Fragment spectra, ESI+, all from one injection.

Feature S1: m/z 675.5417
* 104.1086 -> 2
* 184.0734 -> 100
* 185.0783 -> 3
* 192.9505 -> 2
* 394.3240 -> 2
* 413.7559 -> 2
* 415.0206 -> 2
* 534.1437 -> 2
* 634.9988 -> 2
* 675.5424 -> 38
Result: Fragments are those of a sphingomyelin. Mass fits SM 32:1;O2, C37H75N2O6P, as [M+H]+. Retention 540 s.
Peak formulas, by exact mass: 675.5424 C37H76N2O6P+ precursor | 184.0734 C5H15NO4P+

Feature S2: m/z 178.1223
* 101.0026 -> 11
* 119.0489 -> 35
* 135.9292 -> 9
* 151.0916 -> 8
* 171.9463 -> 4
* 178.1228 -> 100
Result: Composition C11H16NO+; not identified further. Retention 568 s.
Peak formulas, by exact mass: 178.1228 C11H16NO+ precursor | 119.0489 C8H7O+ loss of C3H9N

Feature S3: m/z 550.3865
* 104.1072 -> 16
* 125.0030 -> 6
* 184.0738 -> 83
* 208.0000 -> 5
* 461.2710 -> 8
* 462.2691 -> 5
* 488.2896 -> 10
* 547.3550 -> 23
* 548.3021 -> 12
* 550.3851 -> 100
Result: [M+H]+ of LPC 20:1, C28H56NO7P (rule-based lipid annotation). Double-bond position and branching are not determined. Retention 337 s.
Peak formulas, by exact mass: 550.3851 C28H57NO7P+ precursor | 208.0000 C5H7NO6P+ | 104.1072 C5H14NO+

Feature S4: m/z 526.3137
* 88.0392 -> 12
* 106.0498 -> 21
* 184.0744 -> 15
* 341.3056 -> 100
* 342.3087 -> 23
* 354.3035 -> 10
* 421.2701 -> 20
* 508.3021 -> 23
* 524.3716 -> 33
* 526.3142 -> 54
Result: [M+H]+ of LPS 18:0, C24H48NO9P. Retention 348 s.
Peak formulas, by exact mass: 526.3142 C24H49NO9P+ precursor | 508.3021 C24H47NO8P+ loss of H2O | 421.2701 C21H42O6P+ loss of C3H7NO3 | 341.3056 C21H41O3+ loss of C3H8NO6P | 184.0744 C12H10NO+ | 106.0498 C3H8NO3+ | 88.0392 C3H6NO2+

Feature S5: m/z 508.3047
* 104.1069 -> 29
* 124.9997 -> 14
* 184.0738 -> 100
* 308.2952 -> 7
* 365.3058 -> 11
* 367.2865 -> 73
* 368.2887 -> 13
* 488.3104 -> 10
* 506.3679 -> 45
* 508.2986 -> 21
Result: Composition C24H47NO8P+; not identified further. Retention 298 s.
Peak formulas, by exact mass: 508.2986 C24H47NO8P+ precursor | 365.3058 C23H41O3+ loss of CH6NO5P | 308.2952 C20H38NO+ | 124.9997 C2H6O4P+ | 104.1069 C5H14NO+

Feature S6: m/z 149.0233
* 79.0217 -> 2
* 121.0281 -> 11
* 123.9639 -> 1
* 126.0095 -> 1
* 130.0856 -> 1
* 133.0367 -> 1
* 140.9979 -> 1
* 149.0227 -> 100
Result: Composition C8H5O3+; not identified further. Possibly formed in the source. Retention 304 s.
Peak formulas, by exact mass: 149.0227 C8H5O3+ precursor | 121.0281 C7H5O2+ loss of CO

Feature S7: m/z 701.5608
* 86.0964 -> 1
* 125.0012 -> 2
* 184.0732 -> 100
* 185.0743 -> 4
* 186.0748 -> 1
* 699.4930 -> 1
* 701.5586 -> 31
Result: SM 34:2;O2, C39H77N2O6P, [M+H]+; sphingomyelin by its class-specific fragments. Only the total of carbons and double bonds is known. Retention 561 s.
Peak formulas, by exact mass: 701.5586 C39H78N2O6P+ precursor | 184.0732 C5H15NO4P+

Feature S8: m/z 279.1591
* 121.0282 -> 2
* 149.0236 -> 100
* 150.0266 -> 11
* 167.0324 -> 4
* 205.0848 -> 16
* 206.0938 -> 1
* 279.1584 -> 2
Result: [M+H]+, C16H22O4, CCCCOC(=O)c1ccccc1C(=O)OCCCC, Dibutyl phthalate [level 2] Ambiguous: Diisobutyl phthalate (CC(C)COC(=O)c1ccccc1C(=O)OCC(C)C) fits too. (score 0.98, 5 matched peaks). Retention 305 s.
Peak formulas, by exact mass: 279.1584 C16H23O4+ precursor | 205.0848 C12H13O3+ loss of C4H10O | 167.0324 C8H7O4+ loss of C8H16 | 149.0236 C8H5O3+ loss of C8H18O | 121.0282 C7H5O2+ loss of C9H18O2

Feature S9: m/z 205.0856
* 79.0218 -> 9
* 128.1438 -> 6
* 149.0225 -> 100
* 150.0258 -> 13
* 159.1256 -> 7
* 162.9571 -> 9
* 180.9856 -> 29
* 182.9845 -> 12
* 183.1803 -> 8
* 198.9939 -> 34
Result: Composition C12H13O3+; not identified further. Retention 307 s.
Peak formulas, by exact mass: 149.0225 C8H5O3+ loss of C4H8

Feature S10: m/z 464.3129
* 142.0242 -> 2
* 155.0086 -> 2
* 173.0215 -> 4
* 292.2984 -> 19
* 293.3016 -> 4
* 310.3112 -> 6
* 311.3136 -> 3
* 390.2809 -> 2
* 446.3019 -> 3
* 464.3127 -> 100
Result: Level 3: C23H46NO6P | [M+H]+ | LPE O-18:2 or isomer. The chain is known only by its carbons and double bonds. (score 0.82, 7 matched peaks). Retention 292 s.
Peak formulas, by exact mass: 464.3127 C23H47NO6P+ precursor | 446.3019 C23H45NO5P+ loss of H2O | 310.3112 C20H40NO+ loss of C3H7O5P | 292.2984 C20H38N+ loss of C3H9O6P | 155.0086 C3H8O5P+

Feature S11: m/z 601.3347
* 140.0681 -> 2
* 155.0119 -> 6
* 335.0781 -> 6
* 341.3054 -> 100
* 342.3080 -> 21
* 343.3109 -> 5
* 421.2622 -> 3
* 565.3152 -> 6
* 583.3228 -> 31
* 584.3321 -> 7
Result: [M+H]+ of LPI 18:0, C27H53O12P. Retention 334 s.
Peak formulas, by exact mass: 583.3228 C27H52O11P+ loss of H2O | 341.3054 C21H41O3+

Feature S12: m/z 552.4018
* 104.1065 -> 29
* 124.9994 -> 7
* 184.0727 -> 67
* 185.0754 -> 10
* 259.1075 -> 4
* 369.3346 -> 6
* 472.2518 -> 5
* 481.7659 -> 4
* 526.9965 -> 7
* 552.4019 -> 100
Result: lysophosphatidylcholine; LPC 20:0; C28H58NO7P; [M+H]+. The spectrum gives chain length, not branching or attachment site. Retention 391 s.
Peak formulas, by exact mass: 552.4019 C28H59NO7P+ precursor | 369.3346 C23H45O3+ loss of C5H14NO4P | 259.1075 C12H20O4P+ | 184.0727 C5H15NO4P+ | 124.9994 C2H6O4P+ | 104.1065 C5H14NO+

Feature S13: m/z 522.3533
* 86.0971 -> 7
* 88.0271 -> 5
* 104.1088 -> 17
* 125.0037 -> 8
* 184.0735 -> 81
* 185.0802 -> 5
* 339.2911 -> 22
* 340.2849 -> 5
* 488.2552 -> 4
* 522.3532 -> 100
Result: Composition C26H53NO7P+; not identified further. Likely class: Glycerophospholipids. Retention 294 s.
Peak formulas, by exact mass: 522.3532 C26H53NO7P+ precursor | 340.2849 C20H38NO3+ loss of C6H15O4P | 339.2911 C24H37N+• | 185.0802 C9H13O4+ | 184.0735 C5H15NO4P+ | 86.0971 C5H12N+

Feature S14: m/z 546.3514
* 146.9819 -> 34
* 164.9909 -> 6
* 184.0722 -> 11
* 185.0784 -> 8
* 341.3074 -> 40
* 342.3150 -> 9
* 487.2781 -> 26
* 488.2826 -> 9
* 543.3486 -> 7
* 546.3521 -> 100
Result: [M+Na]+ of PC O-18:0, C26H54NO7P. Retention 312 s.
Peak formulas, by exact mass: 546.3521 C26H54NNaO7P+ precursor | 487.2781 C23H45NaO7P+ loss of C3H9N | 342.3150 C24H40N+ | 341.3074 C24H39N+• | 185.0784 C7H14NaO4+ | 164.9909 C2H7NaO5P+ | 146.9819 C2H5NaO4P+

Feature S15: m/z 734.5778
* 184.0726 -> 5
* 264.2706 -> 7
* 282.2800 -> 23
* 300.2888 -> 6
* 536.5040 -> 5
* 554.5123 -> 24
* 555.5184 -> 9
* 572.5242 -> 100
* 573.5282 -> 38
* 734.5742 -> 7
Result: Likely formula C40H79NO10 ([M+H]+, ion C40H80NO10+). Retention 581 s.
Peak formulas, by exact mass: 734.5742 C40H80NO10+ precursor | 572.5242 C34H70NO5+ loss of C6H10O5 | 554.5123 C34H68NO4+ loss of C6H12O6 | 536.5040 C34H66NO3+ loss of C6H14O7 | 300.2888 C18H38NO2+

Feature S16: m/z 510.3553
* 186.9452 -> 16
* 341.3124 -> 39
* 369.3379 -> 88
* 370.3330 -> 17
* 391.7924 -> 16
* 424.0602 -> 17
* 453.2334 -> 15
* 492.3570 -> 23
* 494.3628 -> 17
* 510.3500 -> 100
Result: Lipid: LPE 20:0 (C25H52NO7P, [M+H]+). Branching and the place of the chain on the backbone are not determined. Retention 385 s.

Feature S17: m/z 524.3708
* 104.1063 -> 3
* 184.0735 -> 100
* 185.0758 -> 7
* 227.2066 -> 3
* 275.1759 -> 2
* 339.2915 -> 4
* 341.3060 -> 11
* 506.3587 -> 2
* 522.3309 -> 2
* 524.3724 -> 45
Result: LPC 18:0, C26H54NO7P, [M+H]+; lysophosphatidylcholine by its class-specific fragments. Retention 310 s.
Peak formulas, by exact mass: 524.3724 C26H55NO7P+ precursor | 184.0735 C5H15NO4P+

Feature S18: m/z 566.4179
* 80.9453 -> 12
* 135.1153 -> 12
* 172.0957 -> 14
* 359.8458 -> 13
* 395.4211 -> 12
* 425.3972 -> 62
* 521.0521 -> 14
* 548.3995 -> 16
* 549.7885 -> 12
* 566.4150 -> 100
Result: LPE 24:0, C29H60NO7P, [M+H]+; lysophosphatidylethanolamine by its class-specific fragments. The spectrum gives chain length, not branching or attachment site. Retention 534 s.
Peak formulas, by exact mass: 566.4150 C29H61NO7P+ precursor | 425.3972 C27H53O3+ loss of C2H8NO4P | 395.4211 C27H55O+ loss of C2H6NO6P | 172.0957 C8H14NO3+ | 135.1153 C10H15+

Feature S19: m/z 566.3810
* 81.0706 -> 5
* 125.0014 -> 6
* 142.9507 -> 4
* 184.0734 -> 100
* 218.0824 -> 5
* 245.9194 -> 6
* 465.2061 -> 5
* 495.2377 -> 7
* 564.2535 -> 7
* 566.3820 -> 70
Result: Composition C28H57NO8P+; not identified further. Retention 347 s.
Peak formulas, by exact mass: 566.3820 C28H57NO8P+ precursor | 184.0734 C5H15NO4P+ | 81.0706 C6H9+

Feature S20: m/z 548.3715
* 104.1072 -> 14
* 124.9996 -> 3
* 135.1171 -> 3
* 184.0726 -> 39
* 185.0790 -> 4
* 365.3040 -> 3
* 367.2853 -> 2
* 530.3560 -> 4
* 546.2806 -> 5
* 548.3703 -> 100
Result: Lipid: LPC 20:2 (C28H54NO7P, [M+H]+). Retention 297 s.
Peak formulas, by exact mass: 548.3703 C28H55NO7P+ precursor | 530.3560 C28H53NO6P+ loss of H2O | 365.3040 C23H41O3+ loss of C5H14NO4P | 185.0790 C9H13O4+ | 184.0726 C5H15NO4P+ | 135.1171 C10H15+ | 124.9996 C2H6O4P+ | 104.1072 C5H14NO+

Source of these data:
Organism or sample type: Mus musculus
Instrument: Bruker impact HD (Q-TOF)
Time: embryonic day 15.5
Study: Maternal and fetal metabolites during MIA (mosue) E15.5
Tags: pregnancy, microbiome, fetomaternal, E15.5
Repository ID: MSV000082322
